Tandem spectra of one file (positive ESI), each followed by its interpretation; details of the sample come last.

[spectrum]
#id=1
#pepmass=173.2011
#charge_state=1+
55.0544: I = 5 (C4H7+)
58.0653: I = 2
72.0808: I = 12 (C4H10N+)
86.0964: I = 22 (C5H12N+)
91.0689: I = 2
100.1120: I = 100 (C6H14N+)
128.1433: I = 59 (C8H18N+)
132.1018: I = 3
149.9407: I = 2
170.0848: I = 2
173.2014: I = 5 (C10H25N2+ (precursor))
Call: C10H25N2+; most likely C10H24N2 as [M+H]+. No structure assigned. Class: Organonitrogen compounds. Estimated probability 0.97. tR 552 s.
Possible structures for C10H24N2 [M+H]+ (probability): 1-N,1-N,3-N-triethylbutane-1,3-diamine, CCNC(C)CCN(CC)CC 14% | other 86%

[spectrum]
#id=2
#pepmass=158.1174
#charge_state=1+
56.0497: I = 57 (C3H6N+)
58.0652: I = 5 (C3H8N+)
60.0879: I = 5
69.0699: I = 20 (C5H9+)
70.0652: I = 15 (C4H8N+)
72.0809: I = 7 (C4H10N+)
86.0912: I = 9
86.0960: I = 41 (C5H12N+)
102.0547: I = 20 (C4H8NO2+)
112.1120: I = 100 (C7H14N+)
134.9427: I = 6
158.1173: I = 21 (C8H16NO2+ (precursor))
Call: C8H16NO2+; most likely C8H15NO2 as [M+H]+. No structure assigned. Estimated probability 0.85. tR 552 s.
Possible structures for C8H15NO2 [M+H]+ (probability): 2-(ethenylamino)-4-methylpentanoic acid, C=CNC(CC(C)C)C(=O)O 13% | 2-methyl-4-(2-methylpropyl)-1,3-oxazolidin-5-one, CC(C)CC1NC(C)OC1=O 4% | other 83%

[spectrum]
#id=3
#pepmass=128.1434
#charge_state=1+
55.0544: I = 4 (C4H7+)
72.0808: I = 14 (C4H10N+)
82.0652: I = 6
86.0966: I = 5 (C5H12N+)
100.1120: I = 13 (C6H14N+)
111.0913: I = 5
121.0395: I = 4
128.1432: I = 100 (C8H18N+ (precursor))
Call: The ion is C8H18N+. Estimated probability 0.99. tR 555 s.

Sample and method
Organism or sample type: Mus musculus
Acquired on: Q Exactive
Extract: 70% methanol
Material: ileum
Project: BAAT knockout mouse metabolome
